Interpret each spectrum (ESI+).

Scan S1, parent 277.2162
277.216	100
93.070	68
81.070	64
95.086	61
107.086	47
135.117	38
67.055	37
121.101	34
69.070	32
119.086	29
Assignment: The ion is C18H29O2+. Observed at 4.9 min.
Peaks: 67.055 = C5H7+; 69.070 = C5H9+; 81.070 = C6H9+; 93.070 = C7H9+; 95.086 = C7H11+; 107.086 = C8H11+; 119.086 = C9H11+; 121.101 = C9H13+; 135.117 = C10H15+; 277.216 = precursor

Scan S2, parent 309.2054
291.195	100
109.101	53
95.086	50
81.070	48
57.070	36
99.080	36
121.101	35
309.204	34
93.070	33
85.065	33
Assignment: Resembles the [M+H-2H2O]+ spectrum of FA 18:2;O3 (m/z 293.2111); the precursor differs by +O. That gives C18H29O4+. The link is tentative. Observed at 4.8 min.
Peaks: 81.070 = C6H9+; 85.065 = C5H9O+; 93.070 = C7H9+; 95.086 = C7H11+; 99.080 = C6H11O+; 109.101 = C8H13+; 121.101 = C9H13+; 291.195 = C18H27O3+ (loss of H2O); 309.204 = precursor

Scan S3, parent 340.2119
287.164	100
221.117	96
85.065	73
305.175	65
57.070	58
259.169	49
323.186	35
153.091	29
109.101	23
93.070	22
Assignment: Likely formula C18H26O5 ([M+NH4]+, ion C18H30NO5+). Observed at 4.8 min.
Peaks: 57.070 = C4H9+; 85.065 = C5H9O+; 93.070 = C7H9+; 109.101 = C8H13+; 153.091 = C9H13O2+; 221.117 = C13H17O3+; 259.169 = C17H23O2+ (loss of CH7NO3); 287.164 = C18H23O3+ (loss of 2 H2O + NH3); 305.175 = C18H25O4+ (loss of H2O + NH3); 323.186 = C18H27O5+ (loss of NH3)

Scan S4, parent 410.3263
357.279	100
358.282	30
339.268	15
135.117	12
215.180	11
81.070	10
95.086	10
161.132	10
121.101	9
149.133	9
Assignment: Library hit: Deoxycholic acid; C24H40O4; [M+NH4]+; CC(CCC(=O)O)C1CCC2C3CCC4CC(O)CCC4(C)C3CC(O)C12C. Could also be ChenoDeoxyCholic acid (CC(CCC(=O)O)C1CCC2C3C(O)CC4CC(O)CCC4(C)C3CCC12C). Observed at 4.9 min.
Peaks: 81.070 = C6H9+; 95.086 = C7H11+; 121.101 = C9H13+; 135.117 = C10H15+; 149.133 = C11H17+; 161.132 = C12H17+; 215.180 = C16H23+; 339.268 = C24H35O+ (loss of H9NO3); 357.279 = C24H37O2+ (loss of 2 H2O + NH3)

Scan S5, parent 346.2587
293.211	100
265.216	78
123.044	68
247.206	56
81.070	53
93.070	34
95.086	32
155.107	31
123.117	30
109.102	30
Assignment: Likely formula C18H32O5 ([M+NH4]+, ion C18H36NO5+). Observed at 4.8 min.
Peaks: 81.070 = C6H9+; 93.070 = C7H9+; 95.086 = C7H11+; 109.102 = C8H13+; 123.044 = C7H7O2+; 123.117 = C9H15+; 155.107 = C9H15O2+; 247.206 = C17H27O+ (loss of CH9NO4); 265.216 = C17H29O2+ (loss of CH7NO3); 293.211 = C18H29O3+ (loss of 2 H2O + NH3)

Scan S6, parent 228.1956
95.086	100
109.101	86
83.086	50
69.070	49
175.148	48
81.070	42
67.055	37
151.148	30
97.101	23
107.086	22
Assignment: The ion is C13H26NO2+. Observed at 4.8 min.
Peaks: 67.055 = C5H7+; 69.070 = C5H9+; 81.070 = C6H9+; 83.086 = C6H11+; 95.086 = C7H11+; 97.101 = C7H13+; 107.086 = C8H11+; 109.101 = C8H13+; 151.148 = C11H19+ (loss of C2H7NO2); 175.148 = C13H19+ (loss of 2 H2O + NH3)

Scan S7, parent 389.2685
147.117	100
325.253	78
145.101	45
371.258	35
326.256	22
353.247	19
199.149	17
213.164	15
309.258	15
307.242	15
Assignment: The ion is C24H37O4+. Class: Steroids and steroid derivatives. Observed at 4.7 min.
Peaks: 145.101 = C11H13+; 147.117 = C11H15+; 199.149 = C15H19+; 213.164 = C16H21+; 307.242 = C23H31+ (loss of CH6O4); 309.258 = C23H33+ (loss of CH4O4); 325.253 = C23H33O+ (loss of CH2O2 + H2O); 353.247 = C24H33O2+ (loss of 2 H2O); 371.258 = C24H35O3+ (loss of H2O)

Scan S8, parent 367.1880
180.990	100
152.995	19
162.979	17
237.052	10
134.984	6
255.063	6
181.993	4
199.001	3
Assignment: Likely formula C16H31O7P ([M+H]+, ion C16H32O7P+). Class: Organic phosphonic acids and derivatives. Observed at 4.8 min.
Ranked candidates for C16H31O7P [M+H]+: CCCCOC(=O)CC(C(=O)O)P(=O)(OCCCC)OCCCC (in silico), p=0.07; CCCCOC(=O)CC(C(=O)OCCCC)P(=O)(OCC)OCC (in silico), p=0.05; something else, p=0.88
Peaks: 134.984 = C3H4O4P+; 152.995 = C3H6O5P+; 162.979 = C4H4O5P+; 180.990 = C4H6O6P+; 237.052 = C8H14O6P+; 255.063 = C8H16O7P+

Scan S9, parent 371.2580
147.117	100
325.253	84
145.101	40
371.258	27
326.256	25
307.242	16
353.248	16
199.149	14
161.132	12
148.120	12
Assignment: The ion is C24H35O3+. Class: Steroids and steroid derivatives. Observed at 4.7 min.
Peaks: 145.101 = C11H13+; 147.117 = C11H15+; 161.132 = C12H17+; 199.149 = C15H19+; 307.242 = C23H31+ (loss of CH2O2 + H2O); 325.253 = C23H33O+ (loss of CH2O2); 353.248 = C24H33O2+ (loss of H2O); 371.258 = precursor

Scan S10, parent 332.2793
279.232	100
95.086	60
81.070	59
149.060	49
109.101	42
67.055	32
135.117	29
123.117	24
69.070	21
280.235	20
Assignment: Likely formula C18H34O4 ([M+NH4]+, ion C18H38NO4+). Observed at 4.7 min.
Peaks: 67.055 = C5H7+; 69.070 = C5H9+; 81.070 = C6H9+; 95.086 = C7H11+; 109.101 = C8H13+; 123.117 = C9H15+; 135.117 = C10H15+; 279.232 = C18H31O2+ (loss of 2 H2O + NH3)

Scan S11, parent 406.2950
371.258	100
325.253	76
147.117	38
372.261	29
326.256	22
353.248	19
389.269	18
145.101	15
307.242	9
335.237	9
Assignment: Likely formula C24H36O4 ([M+NH4]+, ion C24H40NO4+). Class: Steroids and steroid derivatives. Observed at 4.7 min.
Ranked candidates for C24H36O4 [M+NH4]+: 3,12-Diketocholanic acid, CC(CCC(=O)O)C1CCC2C3CCC4CC(=O)CCC4(C)C3CC(=O)C12C, p=0.45; 3,7-Diketocholanic acid, CC(CCC(=O)O)C1CCC2C3C(=O)CC4CC(=O)CCC4(C)C3CCC12C, p=0.07; something else, p=0.48
Peaks: 145.101 = C11H13+; 147.117 = C11H15+; 307.242 = C23H31+ (loss of CH9NO4); 325.253 = C23H33O+ (loss of CH7NO3); 335.237 = C24H31O+ (loss of H9NO3); 353.248 = C24H33O2+ (loss of 2 H2O + NH3); 371.258 = C24H35O3+ (loss of H2O + NH3); 389.269 = C24H37O4+ (loss of NH3)

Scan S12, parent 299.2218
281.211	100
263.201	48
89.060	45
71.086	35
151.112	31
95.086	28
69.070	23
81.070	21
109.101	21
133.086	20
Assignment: Likely formula C17H30O4 ([M+H]+, ion C17H31O4+). Observed at 4.9 min.
Peaks: 69.070 = C5H9+; 71.086 = C5H11+; 81.070 = C6H9+; 95.086 = C7H11+; 109.101 = C8H13+; 151.112 = C10H15O+; 263.201 = C17H27O2+ (loss of 2 H2O); 281.211 = C17H29O3+ (loss of H2O)

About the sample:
Organism or sample type: Homo sapiens
MS platform: Q Exactive
Study design: Untargeted metabolomics of human blood plasma, serum and stool samples from a multi-site research program.
Study: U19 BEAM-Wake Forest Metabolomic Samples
